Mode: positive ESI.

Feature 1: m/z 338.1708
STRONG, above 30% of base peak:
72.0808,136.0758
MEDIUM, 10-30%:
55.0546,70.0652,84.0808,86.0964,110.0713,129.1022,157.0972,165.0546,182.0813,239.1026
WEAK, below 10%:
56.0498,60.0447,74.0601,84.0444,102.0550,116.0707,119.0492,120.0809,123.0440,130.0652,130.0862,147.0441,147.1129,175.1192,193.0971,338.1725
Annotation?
C16H24N3O5+; most likely C16H23N3O5 as [M+H]+. No structure assigned. Confidence 0.99. Retention time: 2.2 min.
Structure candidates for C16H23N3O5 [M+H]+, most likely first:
  Val-Gly-Tyr, CC(C)C(N)C(=O)NCC(=O)NC(Cc1ccc(O)cc1)C(=O)O: 47%
  Gly-Val-Tyr, CC(C)C(NC(=O)CN)C(=O)NC(Cc1ccc(O)cc1)C(=O)O: 7%
  none of these: 46%

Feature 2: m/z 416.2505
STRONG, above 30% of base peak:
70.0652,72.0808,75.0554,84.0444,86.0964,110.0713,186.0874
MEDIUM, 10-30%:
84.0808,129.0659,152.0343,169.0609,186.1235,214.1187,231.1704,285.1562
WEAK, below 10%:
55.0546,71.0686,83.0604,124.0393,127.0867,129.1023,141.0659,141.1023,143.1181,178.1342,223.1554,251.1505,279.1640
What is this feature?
C18H34N5O6+; most likely C18H33N5O6 as [M+H]+. No structure assigned. Confidence 0.95. Retention time: 2.3 min.

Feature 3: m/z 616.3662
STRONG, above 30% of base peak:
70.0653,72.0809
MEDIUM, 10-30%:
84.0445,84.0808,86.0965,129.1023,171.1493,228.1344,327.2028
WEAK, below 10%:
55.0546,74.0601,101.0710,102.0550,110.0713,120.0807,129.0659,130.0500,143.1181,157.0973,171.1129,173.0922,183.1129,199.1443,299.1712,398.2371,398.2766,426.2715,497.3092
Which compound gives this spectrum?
Fragments: 171.1493 C9H19N2O+, 86.0965 C5H12N+, 72.0809 C4H10N+, 70.0653 C4H8N+. C27H50N7O9+; most likely C27H49N7O9 as [M+H]+. No structure assigned. Confidence 0.96. Retention time: 2.3 min.
Structure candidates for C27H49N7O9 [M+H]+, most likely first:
  CC(NC(=O)C(NC(=O)CNC(=O)C(C)NC(=O)C(NC(=O)C(N)C(C)C)C(C)C)C(C)C)C(=O)NC(C(=O)O)C(C)O (in silico): 11%
  none of these: 89%

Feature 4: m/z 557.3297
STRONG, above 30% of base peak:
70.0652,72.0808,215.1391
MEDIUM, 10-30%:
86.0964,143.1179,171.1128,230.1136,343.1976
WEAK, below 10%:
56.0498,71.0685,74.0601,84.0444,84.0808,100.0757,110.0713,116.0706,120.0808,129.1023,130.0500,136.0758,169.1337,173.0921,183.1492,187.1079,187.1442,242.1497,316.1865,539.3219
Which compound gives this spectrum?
Fragments: 72.0808 C4H10N+, 70.0652 C4H8N+. C25H45N6O8+; most likely C25H44N6O8 as [M+H]+. No structure assigned. Confidence 0.98. Retention time: 2.3 min.

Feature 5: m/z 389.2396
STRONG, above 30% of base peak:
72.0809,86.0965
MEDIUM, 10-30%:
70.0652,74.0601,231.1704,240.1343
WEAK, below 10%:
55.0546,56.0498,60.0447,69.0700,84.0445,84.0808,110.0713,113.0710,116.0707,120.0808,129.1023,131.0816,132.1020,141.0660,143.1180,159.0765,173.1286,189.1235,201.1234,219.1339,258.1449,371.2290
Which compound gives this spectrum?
C17H33N4O6+; most likely C17H32N4O6 as [M+H]+. No structure assigned. Confidence 0.98. Retention time: 2.3 min.

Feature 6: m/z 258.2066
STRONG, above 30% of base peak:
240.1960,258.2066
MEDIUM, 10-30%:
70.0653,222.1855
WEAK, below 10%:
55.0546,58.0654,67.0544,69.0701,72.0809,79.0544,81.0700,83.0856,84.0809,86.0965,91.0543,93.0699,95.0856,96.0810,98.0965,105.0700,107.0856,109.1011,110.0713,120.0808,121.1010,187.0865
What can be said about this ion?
Assigned ions: 240.1960 C14H26NO2+, 222.1855 C14H24NO+, 95.0856 C7H11+, 86.0965 C5H12N+, 81.0700 C6H9+, 70.0653 C4H8N+. C14H28NO3+; most likely C14H27NO3 as [M+H]+. No structure assigned. Confidence 0.97. Retention time: 2.4 min.
Structure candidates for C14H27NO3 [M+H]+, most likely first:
  CC1NC(CCCCCCCC(=O)O)CCC1O: 46%
  none of these: 54%

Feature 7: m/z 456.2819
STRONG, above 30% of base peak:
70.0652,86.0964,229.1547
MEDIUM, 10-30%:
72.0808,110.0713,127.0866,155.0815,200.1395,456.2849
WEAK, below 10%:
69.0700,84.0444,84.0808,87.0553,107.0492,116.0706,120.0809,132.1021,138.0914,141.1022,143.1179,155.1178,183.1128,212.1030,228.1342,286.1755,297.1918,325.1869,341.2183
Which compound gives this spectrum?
C21H38N5O6+; most likely C21H37N5O6 as [M+H]+. No structure assigned. Class: Polypeptides. Confidence 0.99. Retention time: 2.4 min.

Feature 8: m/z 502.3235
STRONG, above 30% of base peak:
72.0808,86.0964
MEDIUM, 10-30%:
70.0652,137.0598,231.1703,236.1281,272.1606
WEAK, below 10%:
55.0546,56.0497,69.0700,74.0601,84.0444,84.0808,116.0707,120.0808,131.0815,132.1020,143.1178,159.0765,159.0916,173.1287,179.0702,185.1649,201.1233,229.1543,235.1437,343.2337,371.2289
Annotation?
Fragments: 272.1606 C12H22N3O4+, 137.0598 C8H9O2+, 86.0964 C5H12N+, 72.0808 C4H10N+. C23H44N5O7+; most likely C23H43N5O7 as [M+H]+. No structure assigned. Confidence 0.97. Retention time: 2.4 min.

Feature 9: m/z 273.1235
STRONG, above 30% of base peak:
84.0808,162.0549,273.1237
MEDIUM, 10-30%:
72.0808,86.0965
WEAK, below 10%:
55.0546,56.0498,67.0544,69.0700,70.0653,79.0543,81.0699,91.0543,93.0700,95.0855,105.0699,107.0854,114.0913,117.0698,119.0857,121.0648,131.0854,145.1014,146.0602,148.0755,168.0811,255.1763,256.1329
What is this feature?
Ion formula probably C15H17N2O3+. Confidence 0.64. Retention time: 2.5 min.
Structure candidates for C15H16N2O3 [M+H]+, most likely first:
  N-(2-oxochromen-6-yl)piperidine-2-carboxamide, O=C(Nc1ccc2oc(=O)ccc2c1)C1CCCCN1: 6%
  1-oxo-2-[(3S)-2-oxoazepan-3-yl]-3H-isoindole-4-carbaldehyde, O=Cc1cccc2c1CN(C1CCCCNC1=O)C2=O: 4%
  4-methyl-2-[(3S)-2-oxoazepan-3-yl]isoindole-1,3-dione, Cc1cccc2c1C(=O)N(C1CCCCNC1=O)C2=O: 3%
  none of these: 87%

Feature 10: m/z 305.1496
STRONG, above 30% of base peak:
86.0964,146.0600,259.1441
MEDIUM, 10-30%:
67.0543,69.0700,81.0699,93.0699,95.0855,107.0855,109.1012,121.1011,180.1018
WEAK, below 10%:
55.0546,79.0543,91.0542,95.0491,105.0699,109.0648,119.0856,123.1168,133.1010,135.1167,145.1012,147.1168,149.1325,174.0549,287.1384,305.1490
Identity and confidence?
Assigned ions: 259.1441 C15H19N2O2+, 180.1018 C10H14NO2+, 146.0600 C9H8NO+, 93.0699 C7H9+, 86.0964 C5H12N+, 81.0699 C6H9+. C16H21N2O4+; most likely C16H20N2O4 as [M+H]+. No structure assigned. Class: Carboxylic acids and derivatives. Confidence 0.95. Retention time: 2.6 min.
Structure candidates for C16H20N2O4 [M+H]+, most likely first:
  CCC(C)C(NC(=O)CC1C(=O)Nc2ccccc21)C(=O)O (in silico): 12%
  none of these: 88%

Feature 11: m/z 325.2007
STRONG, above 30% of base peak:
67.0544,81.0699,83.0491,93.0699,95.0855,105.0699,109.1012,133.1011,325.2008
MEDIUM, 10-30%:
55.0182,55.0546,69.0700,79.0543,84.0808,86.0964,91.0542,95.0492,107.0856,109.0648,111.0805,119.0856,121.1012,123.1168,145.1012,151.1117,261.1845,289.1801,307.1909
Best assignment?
Formula only (level 4): ion C18H29O5+; adduct uncertain. Retention time: 2.6 min.

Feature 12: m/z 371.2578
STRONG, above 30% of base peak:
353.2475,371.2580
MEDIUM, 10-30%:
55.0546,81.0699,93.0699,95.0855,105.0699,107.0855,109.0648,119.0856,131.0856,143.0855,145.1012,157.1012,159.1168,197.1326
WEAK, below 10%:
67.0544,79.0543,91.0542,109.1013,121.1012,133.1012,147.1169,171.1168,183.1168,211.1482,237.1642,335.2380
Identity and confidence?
Main product ions: 95.0855 C7H11+, 81.0699 C6H9+. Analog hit: cholic acid | CC(CCC(=O)O)C1CCC2C3C(O)CC4CC(O)CCC4(C)C3CC(O)C12C | [M+H-2H2O]+ | delta -2.0157 | -H2. Ion formula C24H35O3+. The scaffold is a hypothesis. Retention time: 2.6 min.

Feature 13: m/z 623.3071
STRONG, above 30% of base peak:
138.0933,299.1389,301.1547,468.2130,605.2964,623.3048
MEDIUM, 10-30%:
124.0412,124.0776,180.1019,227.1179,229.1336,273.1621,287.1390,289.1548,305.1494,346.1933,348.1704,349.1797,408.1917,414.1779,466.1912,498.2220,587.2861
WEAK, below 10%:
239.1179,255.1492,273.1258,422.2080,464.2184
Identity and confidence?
C33H43N4O8+; most likely C33H42N4O8 as [M+H]+. No structure assigned. Class: Tetrapyrroles and derivatives. Confidence 0.92. Retention time: 2.6 min.

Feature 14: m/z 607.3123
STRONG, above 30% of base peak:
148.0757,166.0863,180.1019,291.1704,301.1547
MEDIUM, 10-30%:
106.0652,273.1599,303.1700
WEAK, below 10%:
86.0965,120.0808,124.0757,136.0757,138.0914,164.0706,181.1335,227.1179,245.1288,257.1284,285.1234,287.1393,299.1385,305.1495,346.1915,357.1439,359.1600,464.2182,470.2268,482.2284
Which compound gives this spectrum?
C33H43N4O7+; most likely C33H42N4O7 as [M+H]+. No structure assigned. Class: Tetrapyrroles and derivatives. Confidence 0.93. Retention time: 2.7 min.

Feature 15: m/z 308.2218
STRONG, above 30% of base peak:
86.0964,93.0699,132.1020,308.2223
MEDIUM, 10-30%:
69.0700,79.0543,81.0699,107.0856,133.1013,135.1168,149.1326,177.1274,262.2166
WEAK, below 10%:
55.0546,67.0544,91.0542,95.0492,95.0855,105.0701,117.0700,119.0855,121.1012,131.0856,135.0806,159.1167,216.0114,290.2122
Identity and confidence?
Assigned ions: 262.2166 C17H28NO+, 177.1274 C12H17O+, 135.1168 C10H15+, 132.1020 C6H14NO2+, 93.0699 C7H9+, 86.0964 C5H12N+. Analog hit: FA 10:2 amide of leucine | [M+H]+ | delta +26.0157 | +C2H2. So [M+H]+ of C18H29NO3. Probably C2H2 more (two carbons and a double bond); the site is not known. The formula is firmer than the structure. Retention time: 2.7 min.

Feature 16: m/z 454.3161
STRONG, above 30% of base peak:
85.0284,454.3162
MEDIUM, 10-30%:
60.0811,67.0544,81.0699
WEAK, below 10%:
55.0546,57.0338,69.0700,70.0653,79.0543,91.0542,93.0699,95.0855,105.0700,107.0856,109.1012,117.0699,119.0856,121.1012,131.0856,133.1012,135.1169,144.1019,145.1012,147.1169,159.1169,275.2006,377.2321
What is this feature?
Fragments: 85.0284 C4H5O2+, 81.0699 C6H9+, 67.0544 C5H7+, 60.0811 C3H10N+. Fragments are those of a acylcarnitine. Mass fits CAR 18:3;O2, C25H43NO6, as [M+H]+. Only the carbons, unsaturation and extra oxygens of the chain are known. Retention time: 2.7 min.

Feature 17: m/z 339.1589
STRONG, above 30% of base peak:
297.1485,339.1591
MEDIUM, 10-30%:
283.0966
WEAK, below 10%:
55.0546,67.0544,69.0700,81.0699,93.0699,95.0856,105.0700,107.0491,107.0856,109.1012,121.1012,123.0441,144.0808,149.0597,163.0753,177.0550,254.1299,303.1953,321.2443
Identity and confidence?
Main product ions: 297.1485 C19H21O3+, 283.0966 C17H15O4+, 81.0699 C6H9+. Ion formula C21H23O4+; adduct and structure open. Confidence 0.95. Retention time: 2.7 min.

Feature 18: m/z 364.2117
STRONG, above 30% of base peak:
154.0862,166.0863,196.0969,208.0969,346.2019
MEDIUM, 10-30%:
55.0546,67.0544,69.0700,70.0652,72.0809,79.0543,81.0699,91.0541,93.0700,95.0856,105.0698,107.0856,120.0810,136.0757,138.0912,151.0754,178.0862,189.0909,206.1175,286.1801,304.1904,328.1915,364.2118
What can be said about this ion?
C20H30NO5+; most likely C20H29NO5 as [M+H]+. No structure assigned. Confidence 0.75. Retention time: 2.7 min.

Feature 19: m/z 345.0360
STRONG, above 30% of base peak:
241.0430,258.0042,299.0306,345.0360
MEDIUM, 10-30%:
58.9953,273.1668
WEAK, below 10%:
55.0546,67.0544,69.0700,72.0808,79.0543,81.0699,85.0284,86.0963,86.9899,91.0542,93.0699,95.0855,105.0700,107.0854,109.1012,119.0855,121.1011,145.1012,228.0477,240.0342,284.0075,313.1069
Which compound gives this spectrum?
C16H13N2O3S2+; most likely C16H12N2O3S2 as [M+H]+. No structure assigned. Confidence 0.96. Retention time: 2.8 min.
Structure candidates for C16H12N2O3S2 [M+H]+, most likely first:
  COc1ccc2c(ccc3nc(C4=NC(C(=O)O)CS4)sc32)c1 (in silico): 14%
  O=C(O)C1CSC(C2=NC3=CC(C=c4cc(O)ccc4=C3)S2)=N1: 3%
  none of these: 83%

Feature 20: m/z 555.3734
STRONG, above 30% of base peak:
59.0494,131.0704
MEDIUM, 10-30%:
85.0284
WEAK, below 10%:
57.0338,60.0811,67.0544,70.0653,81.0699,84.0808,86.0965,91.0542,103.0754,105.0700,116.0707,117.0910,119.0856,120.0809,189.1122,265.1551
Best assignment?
Main product ions: 131.0704 C6H11O3+, 59.0494 C3H7O+. Ion formula C27H55O11+; adduct and structure open. Confidence 0.96. Retention time: 2.8 min.

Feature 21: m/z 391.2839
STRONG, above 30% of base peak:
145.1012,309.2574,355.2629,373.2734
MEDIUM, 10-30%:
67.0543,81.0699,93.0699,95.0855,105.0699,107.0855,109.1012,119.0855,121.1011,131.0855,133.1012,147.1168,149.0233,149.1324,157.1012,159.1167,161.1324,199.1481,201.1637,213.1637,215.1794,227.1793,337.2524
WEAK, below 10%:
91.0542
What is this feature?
Level 2: 12-Ketolithocholic acid | C24H38O4 | [M+H]+ | CC(CCC(=O)O)C1CCC2C3CCC4CC(O)CCC4(C)C3CC(=O)C12C. Class: Steroids and steroid derivatives. Retention time: 2.8 min.

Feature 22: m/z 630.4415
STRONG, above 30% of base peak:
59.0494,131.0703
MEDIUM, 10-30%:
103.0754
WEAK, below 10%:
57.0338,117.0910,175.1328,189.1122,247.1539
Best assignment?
C30H64NO12+; most likely C30H60O12 as [M+NH4]+. No structure assigned. Confidence 0.95. Retention time: 2.8 min.
Structure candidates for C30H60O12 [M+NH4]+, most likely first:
  CC(O)COC(C)COC(C)COC(C)COC(C)COC(C)COC(C)COC(C)COC(C)COC(C)C(=O)O (in silico): 11%
  CC(O)COC(C)COC(C)COC(C)COC(C)COC(C)COC(C)COC(C)COC(C)COCCC(=O)O: 4%
  none of these: 85%

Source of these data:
Sample origin: Mus musculus
Instrument: Q Exactive
Preparation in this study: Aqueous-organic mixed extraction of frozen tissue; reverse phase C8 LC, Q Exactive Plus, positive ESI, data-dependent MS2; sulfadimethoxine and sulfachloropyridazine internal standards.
Sample: material: colon contents; time: 89 days post infection; treatment: Trypanosoma cruzi infection; method: reverse phase C8, positive ESI, Q Exactive Plus, ddMS2
Data set: Mice GIMap Large-Intestine Positive
